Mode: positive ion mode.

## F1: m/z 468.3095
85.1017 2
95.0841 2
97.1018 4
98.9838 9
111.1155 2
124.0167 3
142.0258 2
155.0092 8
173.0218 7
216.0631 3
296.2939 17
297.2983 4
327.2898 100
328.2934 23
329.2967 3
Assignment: Level 3: LPE 17:0 | C22H46NO7P | [M+H]+. Branching and the place of the chain on the backbone are not determined. Eluted at 7.3 min.
Assigned peaks: 327.2898 C20H39O3+ (loss of C2H8NO4P); 296.2939 C19H38NO+ (loss of C3H9O6P); 155.0092 C3H8O5P+; 98.9838 H4O4P+

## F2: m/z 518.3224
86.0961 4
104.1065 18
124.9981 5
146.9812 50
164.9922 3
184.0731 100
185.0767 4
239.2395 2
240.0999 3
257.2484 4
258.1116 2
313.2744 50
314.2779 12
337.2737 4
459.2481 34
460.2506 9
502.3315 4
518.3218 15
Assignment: Composition C24H50NNaO7P+; not identified further. Likely class: Glycerophospholipids. Eluted at 6.9 min.
Assigned peaks: 459.2481 C21H41NaO7P+ (loss of C3H9N); 146.9812 C2H5NaO4P+; 104.1065 C5H14NO+; 86.0961 C5H12N+

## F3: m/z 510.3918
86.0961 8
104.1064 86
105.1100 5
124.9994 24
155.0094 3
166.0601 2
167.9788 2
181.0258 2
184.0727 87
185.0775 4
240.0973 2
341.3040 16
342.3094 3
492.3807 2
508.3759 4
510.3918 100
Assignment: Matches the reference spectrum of LPC O-18:0: C26H56NO6P, ion [M+H]+. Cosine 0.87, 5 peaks. Eluted at 7.8 min.
Assigned peaks: 510.3918 C26H57NO6P+ (precursor); 492.3807 C26H55NO5P+ (loss of H2O); 184.0727 C5H15NO4P+; 124.9994 C2H6O4P+; 104.1064 C5H14NO+; 86.0961 C5H12N+

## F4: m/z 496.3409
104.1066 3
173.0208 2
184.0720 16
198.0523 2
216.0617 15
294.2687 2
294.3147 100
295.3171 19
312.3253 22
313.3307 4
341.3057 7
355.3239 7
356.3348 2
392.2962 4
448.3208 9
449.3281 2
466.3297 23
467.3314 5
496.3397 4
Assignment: Composition C24H51NO7P+; not identified further. Eluted at 7.7 min.
Assigned peaks: 496.3397 C24H51NO7P+ (precursor); 466.3297 C23H49NO6P+ (loss of CH2O); 312.3253 C20H42NO+ (loss of C4H9O6P); 294.3147 C20H40N+; 216.0617 C5H15NO6P+; 184.0720 C5H15NO4P+

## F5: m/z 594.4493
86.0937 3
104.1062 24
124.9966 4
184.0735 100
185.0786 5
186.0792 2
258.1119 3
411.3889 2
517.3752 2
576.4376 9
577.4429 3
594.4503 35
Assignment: Level 3: LPC 23:0 | C31H64NO7P | [M+H]+. Branching and the place of the chain on the backbone are not determined. Eluted at 9.5 min.
Assigned peaks: 594.4503 C31H65NO7P+ (precursor); 576.4376 C31H63NO6P+ (loss of H2O); 184.0735 C5H15NO4P+; 104.1062 C5H14NO+

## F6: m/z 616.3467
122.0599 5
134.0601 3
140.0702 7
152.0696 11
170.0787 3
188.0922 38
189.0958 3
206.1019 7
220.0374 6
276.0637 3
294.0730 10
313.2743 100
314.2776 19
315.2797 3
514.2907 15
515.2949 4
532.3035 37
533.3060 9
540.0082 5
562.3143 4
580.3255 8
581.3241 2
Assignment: C27H55NO12P+; most likely C27H54NO12P as [M+H]+. No structure assigned. Likely class: Glycerophospholipids. Eluted at 6.8 min.
Assigned peaks: 580.3255 C27H51NO10P+ (loss of 2 H2O); 562.3143 C27H49NO9P+ (loss of 3 H2O); 532.3035 C26H47NO8P+ (loss of CH8O4); 514.2907 C26H45NO7P+ (loss of CH10O5); 313.2743 C19H37O3+; 294.0730 C10H17NO7P+; 206.1019 C8H16NO5+; 152.0696 C8H10NO2+; 140.0702 C7H10NO2+; 122.0599 C7H8NO+
Candidates for C27H54NO12P [M+H]+, with the chance of each: 41% CCCCCCCCCCCCCCCC(=O)OCC(O)COP(=O)(O)OCCNCC1(O)OCC(O)C(O)C1O; 13% CCCCCCCCCCCCCCCC(=O)OC(CO)COP(=O)(O)OCCNCC1(O)OCC(O)C(O)C1O; 46% none of these

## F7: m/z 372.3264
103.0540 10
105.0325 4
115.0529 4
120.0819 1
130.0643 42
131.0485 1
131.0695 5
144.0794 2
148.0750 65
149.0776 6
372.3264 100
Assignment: C25H42NO+; most likely C25H41NO as [M+H]+. No structure assigned. Eluted at 9.6 min.
Assigned peaks: 372.3264 C25H42NO+ (precursor); 148.0750 C9H10NO+; 130.0643 C9H8N+; 115.0529 C9H7+; 105.0325 C7H5O+; 103.0540 C8H7+
Candidates for C25H41NO [M+H]+, with the chance of each: 21% N-hexadecyl-3-phenylprop-2-enamide, CCCCCCCCCCCCCCCCNC(=O)C=Cc1ccccc1; 15% CCCCCCCCCCCCCCCC[N+]([O-])=CC=Cc1ccccc1 (in silico); 64% none of these

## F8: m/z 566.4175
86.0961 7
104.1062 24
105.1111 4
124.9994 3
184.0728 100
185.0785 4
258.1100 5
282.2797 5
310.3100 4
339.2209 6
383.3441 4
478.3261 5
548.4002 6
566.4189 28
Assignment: Lipid: LPC 21:0 (C29H60NO7P, [M+H]+). The spectrum gives chain length, not branching or attachment site. Eluted at 8.7 min.
Assigned peaks: 566.4189 C29H61NO7P+ (precursor); 478.3261 C24H49NO6P+ (loss of C5H12O); 310.3100 C20H40NO+; 258.1100 C8H21NO6P+; 184.0728 C5H15NO4P+; 104.1062 C5H14NO+; 86.0961 C5H12N+

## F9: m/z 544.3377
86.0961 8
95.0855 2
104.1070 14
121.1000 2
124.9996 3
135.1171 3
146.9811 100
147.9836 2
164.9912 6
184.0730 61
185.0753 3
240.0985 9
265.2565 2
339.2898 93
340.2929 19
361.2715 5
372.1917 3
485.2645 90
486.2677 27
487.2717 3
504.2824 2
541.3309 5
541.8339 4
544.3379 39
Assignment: Composition C26H52NNaO7P+; not identified further. Eluted at 7.1 min.
Assigned peaks: 544.3379 C26H52NNaO7P+ (precursor); 485.2645 C23H43NaO7P+ (loss of C3H9N); 339.2898 C21H39O3+; 164.9912 C2H7NaO5P+; 146.9811 C2H5NaO4P+; 104.1070 C5H14NO+; 86.0961 C5H12N+

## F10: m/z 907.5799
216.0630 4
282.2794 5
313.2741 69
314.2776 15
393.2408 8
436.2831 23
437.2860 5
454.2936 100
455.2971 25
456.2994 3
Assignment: Composition C42H89N2O14P2+; not identified further. Eluted at 7.0 min.
Assigned peaks: 436.2831 C28H38NO3+; 282.2794 C18H36NO+; 216.0630 C5H15NO6P+

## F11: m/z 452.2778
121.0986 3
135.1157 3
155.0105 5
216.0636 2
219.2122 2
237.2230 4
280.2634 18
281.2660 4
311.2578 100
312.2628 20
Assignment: LPE 16:1, C21H42NO7P, [M+H]+; lysophosphatidylethanolamine by its class-specific fragments. Eluted at 6.6 min.
Assigned peaks: 311.2578 C19H35O3+ (loss of C2H8NO4P); 280.2634 C18H34NO+ (loss of C3H9O6P); 155.0105 C3H8O5P+

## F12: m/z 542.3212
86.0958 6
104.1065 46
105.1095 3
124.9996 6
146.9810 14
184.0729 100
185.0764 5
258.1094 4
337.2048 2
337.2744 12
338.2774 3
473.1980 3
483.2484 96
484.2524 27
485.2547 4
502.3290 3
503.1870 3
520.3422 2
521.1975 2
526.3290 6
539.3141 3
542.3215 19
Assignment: Composition C26H50NNaO7P+; not identified further. Eluted at 6.8 min.
Assigned peaks: 542.3215 C26H50NNaO7P+ (precursor); 483.2484 C23H41NaO7P+ (loss of C3H9N); 146.9810 C2H5NaO4P+; 104.1065 C5H14NO+; 86.0958 C5H12N+

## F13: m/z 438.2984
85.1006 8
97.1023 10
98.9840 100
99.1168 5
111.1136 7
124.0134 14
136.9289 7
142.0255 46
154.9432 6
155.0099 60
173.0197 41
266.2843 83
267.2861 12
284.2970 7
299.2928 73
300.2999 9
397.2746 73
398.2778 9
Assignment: Composition C21H45NO6P+; not identified further. Eluted at 7.1 min.
Assigned peaks: 299.2928 C19H39O2+ (loss of C2H6NO4P); 266.2843 C18H36N+ (loss of C3H9O6P); 173.0197 C3H10O6P+; 155.0099 C3H8O5P+; 142.0255 C2H9NO4P+; 99.1168 C7H15+; 98.9840 H4O4P+; 85.1006 C6H13+

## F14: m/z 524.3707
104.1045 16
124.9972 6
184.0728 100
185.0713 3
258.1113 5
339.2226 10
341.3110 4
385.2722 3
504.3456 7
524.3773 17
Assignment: Composition C26H55NO7P+; not identified further. Eluted at 8.2 min.
Assigned peaks: 184.0728 C5H15NO4P+

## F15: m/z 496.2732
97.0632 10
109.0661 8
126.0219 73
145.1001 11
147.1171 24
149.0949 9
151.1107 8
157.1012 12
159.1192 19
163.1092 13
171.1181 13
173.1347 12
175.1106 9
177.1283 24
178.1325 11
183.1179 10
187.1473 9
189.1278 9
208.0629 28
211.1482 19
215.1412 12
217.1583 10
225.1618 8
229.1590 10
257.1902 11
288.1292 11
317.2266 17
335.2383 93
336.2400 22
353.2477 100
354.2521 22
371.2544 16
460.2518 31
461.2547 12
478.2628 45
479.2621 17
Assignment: C26H42NO6S+; most likely C26H41NO6S as [M+H]+. No structure assigned. Eluted at 5.0 min.
Assigned peaks: 478.2628 C26H40NO5S+ (loss of H2O); 460.2518 C26H38NO4S+ (loss of 2 H2O); 353.2477 C24H33O2+ (loss of C2H9NO4S); 335.2383 C21H35OS+ (loss of C5H7NO5); 317.2266 C24H29+ (loss of C2H13NO6S); 257.1902 C18H25O+; 229.1590 C16H21O+; 217.1583 C15H21O+; 211.1482 C16H19+; 208.0629 C7H14NO4S+; 187.1473 C14H19+; 175.1106 C12H15O+; 173.1347 C10H21S+; 159.1192 C9H19S+; 157.1012 C12H13+; 151.1107 C10H15O+; 149.0949 C10H13O+; 147.1171 C11H15+; 145.1001 C11H13+; 126.0219 C2H8NO3S+
Candidates for C26H41NO6S [M+H]+, with the chance of each: 10% CC(CCC(=O)NCCS(=O)(=O)O)C1CCC2C3CCC4CC(=O)CCC4(C)C3=CC(O)C12C (in silico); 4% CC(CCC(=O)NCCS(=O)(=O)O)C1CCC2C3C(=O)C=C4CC(O)CCC4(C)C3CCC12C (in silico); 4% CC(CCC(=O)NCCS(=O)(=O)O)C1CCC2C3=C(C(=O)CC21C)C1(C)CCC(O)CC1CC3 (in silico); 82% none of these

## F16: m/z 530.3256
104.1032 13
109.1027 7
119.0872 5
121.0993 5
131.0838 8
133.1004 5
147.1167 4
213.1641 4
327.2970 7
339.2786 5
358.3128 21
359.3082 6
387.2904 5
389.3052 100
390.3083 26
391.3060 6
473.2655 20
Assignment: Level 3: LPE 22:4 | C27H48NO7P | [M+H]+. Double-bond position and branching are not determined. Eluted at 7.3 min.
Assigned peaks: 473.2655 C24H42O7P+ (loss of C3H7N); 389.3052 C25H41O3+ (loss of C2H8NO4P); 213.1641 C16H21+; 147.1167 C11H15+; 133.1004 C10H13+

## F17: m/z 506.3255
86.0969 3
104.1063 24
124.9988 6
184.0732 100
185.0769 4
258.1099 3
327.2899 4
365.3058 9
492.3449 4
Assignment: Composition C25H49NO7P+; not identified further. Likely class: Glycerophospholipids. Eluted at 7.3 min.
Assigned peaks: 327.2899 C20H39O3+ (loss of C5H10NO4P); 184.0732 C5H15NO4P+; 124.9988 C2H6O4P+; 104.1063 C5H14NO+

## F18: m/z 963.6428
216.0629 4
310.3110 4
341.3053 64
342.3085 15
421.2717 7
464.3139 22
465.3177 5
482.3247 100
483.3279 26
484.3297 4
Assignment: Composition C46H97N2O14P2+; not identified further. Eluted at 7.6 min.
Assigned peaks: 310.3110 C20H40NO+

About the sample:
Source given for the study: food metagenome
Acquired on: maXis
Preparation in this study: Food samples extracted following Global FoodOmics protocol; analysed by untargeted LC-MS/MS on a maXis qTOF instrument; injection volume and dilution vary.
Method: dilution 5x
Material: quail egg
Dataset: GFOP - subsets - Qemistree
